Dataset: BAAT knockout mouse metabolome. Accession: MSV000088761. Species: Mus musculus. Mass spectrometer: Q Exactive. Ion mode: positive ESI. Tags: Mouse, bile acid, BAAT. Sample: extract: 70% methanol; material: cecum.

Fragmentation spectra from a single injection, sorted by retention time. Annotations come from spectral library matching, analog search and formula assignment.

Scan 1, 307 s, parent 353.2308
strong (>30%): 101.060 [C5H9O2+] 55.054 [C4H7+] 111.044 [C6H7O2+] 83.049 [C5H7O+] 129.055 [C6H9O3+] 317.210 [C20H29O3+ (loss of 2 H2O)]
medium (5-30%): 93.070 [C7H9+] 181.086 [C10H13O3+] 71.085 [C5H11+] 189.164 [C14H21+] 119.085 [C9H11+] 147.065 [C6H11O4+] 157.101 [C12H13+] 67.054 [C5H7+] 79.054 [C6H7+] 105.070 [C8H9+] 99.080 [C6H11O+] 69.070 [C5H9+] 59.049 [C3H7O+] 81.070 [C6H9+] 335.221 [C20H31O4+ (loss of H2O)] 117.070 [C9H9+] 131.086 [C10H11+] 143.085 [C11H11+] 185.096 [C13H13O+] 129.069 [C10H9+] 121.065 [C8H9O+] 173.132 [C13H17+] 191.143 [C13H19O+] 133.101 [C10H13+] 95.085 [C7H11+] 299.200 [C20H27O2+ (loss of 3 H2O)] 107.085 [C8H11+] 95.049 [C6H7O+] 233.153 [C15H21O2+] 97.065 [C6H9O+]
Annotation: Composition C20H33O5+; not identified further. Estimated probability 1.00.

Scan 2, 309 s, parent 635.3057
strong (>30%): 603.280 [C33H39N4O7+ (loss of CH4O)] 279.112 [C17H15N2O2+] 297.123 [C17H17N2O3+] 337.117 [C19H17N2O4+] 339.133 [C19H19N2O4+] 462.202 [C26H28N3O5+] 309.122 [C18H17N2O3+] 166.086 [C9H12NO2+] 371.159 [C20H23N2O5+]
medium (5-30%): 265.133 [C17H17N2O+] 478.198 [C26H28N3O6+] 338.125 [C19H18N2O4+•] 510.225 369.142 [C17H23NO8+•] 635.307 [precursor] 494.227 [C27H32N3O6+] 124.075 [C7H10NO+] 164.070 [C9H10NO2+] 310.131 [C18H18N2O3+•] 176.070 [C10H10NO2+] 140.071 [C7H10NO2+] 148.075 [C9H10NO+] 263.117 [C17H15N2O+] 321.122 [C19H17N2O3+] 238.110 [C15H14N2O+•] 136.076 [C8H10NO+] 298.130 [C17H18N2O3+•] 174.055 [C10H8NO2+] 239.117 [C15H15N2O+] 480.211 [C26H30N3O6+] 204.065 [C11H10NO3+] 251.117 [C16H15N2O+] 385.138 [C20H21N2O6+] 146.060 [C9H8NO+] 585.271 [C33H37N4O6+ (loss of CH6O2)] 291.111
Annotation: C34H43N4O8+; most likely C34H42N4O8 as [M+H]+. No structure assigned. Likely class: Tetrapyrroles and derivatives. Estimated probability 0.95.
Ranked candidates for C34H42N4O8 [M+H]+: CCC1=C(C)C(=O)NC1Cc1[nH]c2c(c1C)C(=O)C(C(=O)OC)C2c1[nH]c(CC2NC(=O)C(CCO)=C2C)c(C)c1CCC(=O)O (in silico): 0.07 | C=CC1=C(C)C(Cc2[nH]c(C3c4[nH]c(CC5NC(=O)C(C)C5CCO)c(C)c4C(=O)C3C(=O)OC)c(CCC(=O)O)c2C)NC1=O (in silico): 0.03 | other: 0.90

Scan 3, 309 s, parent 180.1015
strong (>30%): 180.102 [precursor] 120.081 [C8H10N+ (loss of C2H4O2)]
medium (5-30%): 121.088 [C8H11N+•] 162.091 [C10H12NO+ (loss of H2O)]
weak (<5%): 134.096 [C9H12N+ (loss of CH2O2)] 107.073 [C7H9N+•] 138.091 [C8H12NO+ (loss of C2H2O)] 106.065 [C7H8N+ (loss of C3H6O2)] 108.081 113.964
Annotation: C10H14NO2+; most likely C10H13NO2 as [M+H]+. No structure assigned. Likely class: Pyridines and derivatives. Estimated probability 0.81.

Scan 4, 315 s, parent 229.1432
strong (>30%): 229.143 [precursor] 147.117 [C11H15+ (loss of CH6O4)] 81.070 [C6H9+] 165.127 [C11H17O+ (loss of CH2O2 + H2O)]
medium (5-30%): 119.085 [C9H11+] 105.070 [C8H9+] 123.117 [C9H15+] 175.111 [C12H15O+ (loss of 3 H2O)] 157.101 [C12H13+ (loss of H8O4)] 67.054 [C5H7+] 121.101 [C9H13+] 69.070 [C5H9+] 79.054 [C6H7+] 55.054 [C4H7+] 107.085 [C8H11+] 97.065 [C6H9O+] 133.101 [C10H13+ (loss of C2H8O4)] 55.018 [C3H3O+] 129.070 [C10H9+] 95.085 [C7H11+] 93.070 [C7H9+] 193.122 [C12H17O2+ (loss of 2 H2O)] 83.085 [C6H11+] 70.065 109.065 [C7H9O+] 95.049 [C6H7O+]
weak (<5%): 83.049 [C5H7O+] 116.070 123.080 [C8H11O+] 71.049 [C4H7O+] 91.069 131.085 [C10H11+ (loss of C2H10O4)] 127.075 [C7H11O2+] 149.096 85.065 [C5H9O+] 211.133
Annotation: FA 12:2;O2, C12H20O4, [M+H]+ (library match). Only the carbons, unsaturation and extra oxygens of the chain are known. Belongs to fatty acid.

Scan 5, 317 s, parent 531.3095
strong (>30%): 496.271 [C26H42NO6S+ (loss of H2O + NH3)] 126.022 [C2H8NO3S+] 478.260 [C26H40NO5S+ (loss of 2 H2O + NH3)] 335.236 124.043 460.251 [C26H38NO4S+ (loss of H9NO3)]
medium (5-30%): 514.280 353.246 317.226 209.132 157.101 [C12H13+] 227.143 [C16H19O+] 183.117 [C14H15+] 235.149 [C18H19+] 133.101 [C10H13+] 143.085 [C11H11+] 253.158 93.070 [C7H9+] 105.070 [C8H9+] 79.054 [C6H7+] 169.101 [C13H13+] 199.148 [C15H19+] 131.085 [C10H11+] 119.085 [C9H11+] 159.117 [C12H15+] 145.101 [C11H13+] 371.257 107.085 [C8H11+] 197.132 [C15H17+] 211.148 [C16H19+] 171.117 [C13H15+] 181.101 70.065 225.162 108.011 [C2H6NO2S+] 423.519
Annotation: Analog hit: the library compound | CC(CCC(=O)O)C1CCC2C3C(O)CC4CC(NCCS(=O)(=O)O)CCC4(C)C3CC(O)C12C | [M+NH4]+ | delta -2.0157 | -H2. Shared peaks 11, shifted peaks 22. That gives C26H43NO7S ([M+NH4]+). Most simply two fewer hydrogens (one more ring or double bond), position undetermined. The scaffold is a hypothesis.

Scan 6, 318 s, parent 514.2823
strong (>30%): 126.022 [C2H8NO3S+] 478.260 [C26H40NO5S+ (loss of 2 H2O)] 335.235 [C24H31O+] 496.270 [C26H42NO6S+ (loss of H2O)] 460.249 [C26H38NO4S+ (loss of 3 H2O)] 353.245
medium (5-30%): 95.085 [C7H11+] 119.085 [C9H11+] 143.085 [C11H11+] 145.101 [C11H13+] 107.085 [C8H11+] 209.132 [C16H17+] 124.042 [C3H10NO2S+] 317.226 [C24H29+] 81.070 [C6H9+] 199.148 [C15H19+] 227.143 [C16H19O+] 253.159 [C18H21O+] 159.116 [C12H15+] 157.101 [C12H13+] 225.163 [C17H21+] 183.117 [C14H15+] 185.132 [C14H17+] 93.070 [C7H9+] 235.147 [C18H19+] 105.070 [C8H9+] 169.101 [C13H13+] 171.117 [C13H15+] 197.133 [C15H17+] 211.148 [C16H19+] 79.054 [C6H7+] 55.054 [C4H7+] 108.012 [C2H6NO2S+] 237.162 195.116 [C15H15+] 67.054 [C5H7+]
Annotation: Composition C26H44NO7S+; not identified further. Likely class: Steroids and steroid derivatives. Estimated probability 1.00.

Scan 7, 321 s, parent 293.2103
strong (>30%): 293.211 [precursor] 81.070 [C6H9+] 67.054 [C5H7+] 79.054 [C6H7+] 95.085 [C7H11+] 275.200 [C18H27O2+ (loss of H2O)] 93.070 [C7H9+] 55.054 [C4H7+]
medium (5-30%): 69.070 [C5H9+] 121.101 [C9H13+] 107.085 [C8H11+] 101.060 [C5H9O2+] 109.101 [C8H13+] 105.070 [C8H9+] 83.085 [C6H11+] 133.101 [C10H13+] 119.086 [C9H11+] 145.101 [C11H13+] 167.107 [C10H15O2+] 131.086 [C10H11+] 149.096 [C10H13O+] 97.064 [C6H9O+] 147.117 [C11H15+] 151.112 [C10H15O+] 159.117 [C12H15+] 55.018 [C3H3O+] 135.117 [C10H15+] 153.091 [C9H13O2+] 163.111 [C11H15O+] 95.049 [C6H7O+] 257.189 [C18H25O+ (loss of 2 H2O)] 97.101 [C7H13+] 265.215 [C17H29O2+ (loss of CO)] 71.049 [C4H7O+] 117.070 [C9H9+] 247.205 [C17H27O+ (loss of CH2O2)]
Annotation: Composition C18H29O3+; not identified further. Likely class: Fatty Acyls. Estimated probability 1.00.

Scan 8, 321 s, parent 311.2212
strong (>30%): 293.211 [C18H29O3+ (loss of H2O)] 81.070 [C6H9+] 275.200 [C18H27O2+ (loss of 2 H2O)] 67.054 [C5H7+] 95.085 [C7H11+] 93.070 [C7H9+] 79.054 [C6H7+]
medium (5-30%): 55.054 [C4H7+] 69.070 [C5H9+] 109.101 [C8H13+] 121.101 [C9H13+] 107.085 [C8H11+] 105.070 [C8H9+] 133.101 [C10H13+] 119.086 [C9H11+] 83.085 [C6H11+] 153.091 [C9H13O2+] 147.117 [C11H15+] 97.101 [C7H13+] 257.190 [C18H25O+ (loss of 3 H2O)] 131.085 [C10H11+] 167.106 [C10H15O2+] 135.116 [C10H15+] 145.101 [C11H13+] 265.216 [C17H29O2+ (loss of CH2O2)] 159.117 [C12H15+] 71.049 [C4H7O+] 97.065 [C6H9O+] 123.117 [C9H15+] 149.096 [C10H13O+] 139.112 [C9H15O+] 247.205 [C17H27O+ (loss of CH2O2 + H2O)] 239.178 [C18H23+ (loss of H8O4)] 55.018 [C3H3O+] 83.049 [C5H7O+] 125.096 [C8H13O+]
Annotation: Composition C18H31O4+; not identified further. Likely class: Fatty Acyls. Estimated probability 1.00.

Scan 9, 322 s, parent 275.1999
strong (>30%): 275.200 [precursor]
medium (5-30%): 105.070 [C8H9+] 67.054 [C5H7+] 133.101 [C10H13+] 119.085 [C9H11+] 81.070 [C6H9+] 79.054 [C6H7+] 93.070 [C7H9+] 147.117 [C11H15+] 95.085 [C7H11+] 257.189 [C18H25O+ (loss of H2O)] 131.085 [C10H11+] 145.101 [C11H13+] 121.101 [C9H13+] 55.054 [C4H7+] 149.096 [C10H13O+] 159.117 [C12H15+] 69.070 [C5H9+] 107.085 [C8H11+] 117.070 [C9H9+] 135.080 [C9H11O+] 173.132 [C13H17+] 109.101 [C8H13+] 177.127 [C12H17O+ (loss of C6H10O)] 163.112 [C11H15O+] 239.179 [C18H23+ (loss of 2 H2O)]
weak (<5%): 83.086 [C6H11+] 161.132 [C12H17+] 107.049 [C7H7O+] 135.117 [C10H15+] 95.049 [C6H7O+] 121.065 [C8H9O+] 157.101 [C12H13+] 97.065 [C6H9O+] 171.117 [C13H15+] 123.080 [C8H11O+]
Annotation: Composition C18H27O2+; not identified further. Likely class: Fatty Acyls. May be an in-source fragment. Estimated probability 1.00.

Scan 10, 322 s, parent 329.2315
strong (>30%): 293.211 [C18H29O3+ (loss of 2 H2O)] 275.200 [C18H27O2+ (loss of 3 H2O)] 81.070 [C6H9+]
medium (5-30%): 95.085 [C7H11+] 67.054 [C5H7+] 93.070 [C7H9+] 79.054 [C6H7+] 311.221 [C18H31O4+ (loss of H2O)] 109.101 [C8H13+] 121.101 [C9H13+] 69.070 [C5H9+] 55.054 [C4H7+] 107.085 [C8H11+] 133.101 [C10H13+] 105.070 [C8H9+] 147.116 [C11H15+] 97.101 [C7H13+] 131.085 [C10H11+] 153.091 [C9H13O2+] 83.085 [C6H11+] 145.101 [C11H13+] 119.085 [C9H11+] 265.215 [C17H29O2+ (loss of CH2O2 + H2O)] 135.117 [C10H15+] 257.189 [C18H25O+ (loss of H8O4)] 123.117 [C9H15+] 167.106 [C10H15O2+]
weak (<5%): 247.205 [C17H27O+ (loss of CH6O4)] 71.049 [C4H7O+] 139.111 [C9H15O+] 159.117 [C12H15+] 173.132 [C13H17+] 97.065 149.096 85.065 239.179
Annotation: Composition C18H33O5+; not identified further. Likely class: Fatty Acyls. Estimated probability 1.00.

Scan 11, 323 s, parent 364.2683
strong (>30%): 293.211 [C18H29O3+ (loss of H9NO3)] 311.221 [C18H31O4+ (loss of 2 H2O + NH3)] 275.200 [C18H27O2+ (loss of H11NO4)] 81.070 [C6H9+]
medium (5-30%): 95.085 [C7H11+] 67.054 [C5H7+] 79.054 [C6H7+] 121.101 [C9H13+] 93.070 [C7H9+] 109.101 [C8H13+] 69.070 [C5H9+] 55.054 [C4H7+] 133.101 [C10H13+] 257.189 91.054 [C7H7+] 107.085 [C8H11+] 119.085 [C9H11+] 83.085 [C6H11+] 131.085 [C10H11+] 147.117 [C11H15+] 105.070 [C8H9+] 265.216 [C17H29O2+ (loss of CH9NO4)] 173.118 [C9H17O3+] 145.102 [C11H13+] 159.117 [C12H15+] 167.107 [C10H15O2+] 135.117 [C10H15+] 153.091 [C9H13O2+] 149.096 [C10H13O+] 177.128 [C12H17O+] 239.180 97.101 [C7H13+]
weak (<5%): 97.065 [C6H9O+] 247.206 117.070 [C9H9+] 139.112 [C9H15O+]
Annotation: C18H38NO6+; most likely C18H34O6 as [M+NH4]+. No structure assigned. Likely class: Fatty Acyls. Estimated probability 1.00.
Ranked candidates for C18H34O6 [M+NH4]+: Phloionic acid, O=C(O)CCCCCCCC(O)C(O)CCCCCCCC(=O)O: 0.46 | other: 0.54

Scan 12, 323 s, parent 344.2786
strong (>30%): 308.258 [C19H34NO2+ (loss of 2 H2O)] 82.065 [C5H8N+]
medium (5-30%): 55.055 [C4H7+] 69.070 [C5H9+] 97.101 [C7H13+] 94.065 [C6H8N+] 67.054 [C5H7+] 81.070 [C6H9+] 83.085 [C6H11+] 91.054 [C7H7+] 110.060 [C6H8NO+] 93.070 [C7H9+] 80.049 [C5H6N+] 105.070 [C8H9+] 112.076 [C6H10NO+] 326.269 [C19H36NO3+ (loss of H2O)] 91.068 95.049 [C6H7O+] 278.248 [C18H32NO+ (loss of CH6O3)] 107.085 [C8H11+] 290.248 [C19H32NO+ (loss of 3 H2O)] 95.085 [C7H11+] 97.065 [C6H9O+] 57.070 [C4H9+] 67.042
weak (<5%): 119.085 [C9H11+] 121.101 [C9H13+] 79.054 [C6H7+] 60.045 [C2H6NO+] 181.158 70.065 228.047 109.101 117.070 255.209 227.040
Annotation: Composition C19H38NO4+; not identified further. Estimated probability 0.99.

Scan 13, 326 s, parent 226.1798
strong (>30%): 226.180 [precursor] 180.174 [C12H22N+ (loss of CH2O2)] 83.085 [C6H11+] 81.070 [C6H9+]
medium (5-30%): 55.054 [C4H7+] 117.980 95.085 [C7H11+] 163.148 [C12H19+ (loss of CH5NO2)] 69.070 [C5H9+] 161.969 116.972 97.101 [C7H13+] 107.085 [C8H11+] 93.070 [C7H9+] 57.070 [C4H9+] 121.101 [C9H13+] 67.054 [C5H7+] 198.185 79.054 [C6H7+] 124.112 [C8H14N+] 181.158 [C12H21O+ (loss of CH3NO)] 100.076 [C5H10NO+] 97.065 [C6H9O+] 111.080 [C7H11O+] 71.085 [C5H11+] 86.060
weak (<5%): 114.091 [C6H12NO+] 131.085 173.132 179.979 110.096 [C7H12N+] 96.081 [C6H10N+] 138.128 [C9H16N+ (loss of C4H8O2)] 125.096 [C8H13O+] 132.967 114.956
Annotation: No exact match. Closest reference: FA 13:1;O2 ([M+H-H2O]+ 227.1642), shifted by -0.9840 (+HN -O). (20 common, 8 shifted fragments) Ion formula C13H24NO2+. Likely change: O replaced by NH (such as acid to amide). The scaffold is a hypothesis.

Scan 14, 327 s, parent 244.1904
strong (>30%): 226.180 [C13H24NO2+ (loss of H2O)]
medium (5-30%): 180.174 [C12H22N+ (loss of CH2O2 + H2O)] 81.070 [C6H9+] 83.085 [C6H11+] 163.148 [C12H19+ (loss of CH7NO3)] 69.070 [C5H9+] 107.086 [C8H11+] 95.086 [C7H11+] 97.101 [C7H13+] 55.054 [C4H7+] 121.101 [C9H13+] 57.070 [C4H9+] 67.054 [C5H7+] 79.054 [C6H7+] 181.159 [C12H21O+ (loss of CH5NO2)] 124.112 [C8H14N+] 93.070 [C7H9+]
weak (<5%): 198.185 [C12H24NO+ (loss of CH2O2)] 100.075 [C5H10NO+] 71.086 135.118 109.101 173.133 81.074 97.065 70.065 55.018 86.060
Annotation: C13H26NO3+; most likely C13H25NO3 as [M+H]+. No structure assigned. Likely class: Fatty Acyls. Estimated probability 0.97.
Ranked candidates for C13H25NO3 [M+H]+: 13-amino-13-oxotridecanoic acid, NC(=O)CCCCCCCCCCCC(=O)O (in silico): 0.21 | other: 0.79

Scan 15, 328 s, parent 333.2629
strong (>30%): 279.231 [C18H31O2+ (loss of 3 H2O)] 81.070 [C6H9+] 95.085 [C7H11+] 67.054 [C5H7+] 109.101 [C8H13+] 69.070 [C5H9+] 93.070 [C7H9+]
medium (5-30%): 79.054 [C6H7+] 55.054 [C4H7+] 261.221 [C18H29O+ (loss of H8O4)] 121.101 [C9H13+] 107.085 [C8H11+] 123.117 [C9H15+] 83.085 [C6H11+] 135.117 [C10H15+] 297.242 [C18H33O3+ (loss of 2 H2O)] 105.070 [C8H9+] 97.101 [C7H13+] 119.085 [C9H11+] 147.116 [C11H15+] 137.132 [C10H17+] 243.210 [C18H27+ (loss of H10O5)] 161.132 [C12H17+] 133.101 [C10H13+] 71.049 [C4H7O+] 85.065 [C5H9O+] 97.065 [C6H9O+] 131.085 [C10H11+]
weak (<5%): 145.101 [C11H13+] 173.133 [C13H17+] 57.070 [C4H9+] 165.127 [C11H17O+] 159.117 [C12H15+] 187.148 149.132 [C11H17+] 83.049
Annotation: C18H37O5+; most likely C18H36O5 as [M+H]+. No structure assigned. Likely class: Fatty Acyls. Estimated probability 0.98.
Ranked candidates for C18H36O5 [M+H]+: CCCCCC(O)C(O)CC(O)CCCCCCCCC(=O)O (in silico): 0.05 | 9,10,13-trihydroxystearic acid, CCCCCC(O)CCC(O)C(O)CCCCCCCC(=O)O: 0.04 | 9,12,13-trihydroxyoctadecanoic acid, CCCCCC(O)C(O)CCC(O)CCCCCCCC(=O)O (in silico): 0.03 | other: 0.88

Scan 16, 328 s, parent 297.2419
strong (>30%): 279.231 [C18H31O2+ (loss of H2O)] 81.070 [C6H9+] 95.085 [C7H11+] 67.054 [C5H7+] 109.101 [C8H13+] 69.070 [C5H9+] 93.070 [C7H9+]
medium (5-30%): 79.054 [C6H7+] 261.221 [C18H29O+ (loss of 2 H2O)] 55.054 [C4H7+] 297.242 [precursor] 107.085 [C8H11+] 121.101 [C9H13+] 123.117 [C9H15+] 135.117 [C10H15+] 83.085 [C6H11+] 97.101 [C7H13+] 133.101 [C10H13+] 243.210 [C18H27+ (loss of 3 H2O)] 71.049 [C4H7O+] 137.132 [C10H17+] 119.085 [C9H11+] 97.065 [C6H9O+] 147.117 [C11H15+] 161.132 [C12H17+] 105.070 [C8H9+] 149.132 [C11H17+] 131.086 [C10H11+] 85.065 [C5H9O+] 173.132
weak (<5%): 57.034 [C3H5O+] 57.070 [C4H9+] 145.101 [C11H13+] 83.049 [C5H7O+] 55.018 159.117
Annotation: Composition C18H33O3+; not identified further. Estimated probability 1.00.

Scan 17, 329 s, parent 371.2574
strong (>30%): 371.257 [precursor]
medium (5-30%): 353.246 [C24H33O2+ (loss of H2O)] 81.070 [C6H9+] 145.101 [C11H13+] 119.085 [C9H11+] 105.070 [C8H9+] 107.085 [C8H11+] 93.070 [C7H9+] 95.085 [C7H11+] 147.117 [C11H15+] 159.117 [C12H15+] 131.085 [C10H11+] 133.101 [C10H13+] 199.148 [C15H19+] 325.252 [C23H33O+ (loss of CH2O2)] 213.164 [C16H21+] 171.117 [C13H15+] 79.054 [C6H7+] 109.101 [C8H13+] 121.101 [C9H13+] 143.085 [C11H11+] 91.054 [C7H7+] 157.101 [C12H13+] 307.243 [C23H31+ (loss of CH2O2 + H2O)] 185.133 [C14H17+] 55.054 [C4H7+] 67.054 [C5H7+] 109.065 [C7H9O+] 197.132 [C15H17+] 173.132 [C13H17+] 69.070 [C5H9+]
weak (<5%): 161.132 [C12H17+] 239.179 [C18H23+] 183.117 [C14H15+] 211.148 [C16H19+] 335.236 [C24H31O+ (loss of 2 H2O)]
Annotation: Composition C24H35O3+; not identified further. Likely class: Steroids and steroid derivatives. Estimated probability 1.00.

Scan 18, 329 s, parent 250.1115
strong (>30%): 182.049 [C6H8N5S+ (loss of C5H8)] 250.112 [precursor]
medium (5-30%): 69.070 [C5H9+] 134.046 [C5H4N5+] 194.049 [C7H8N5S+ (loss of C4H8)] 165.023 [C6H5N4S+ (loss of C5H11N)]
weak (<5%): 152.057
Annotation: Composition C11H16N5S+; not identified further. Likely class: Imidazopyrimidines. Estimated probability 0.99.
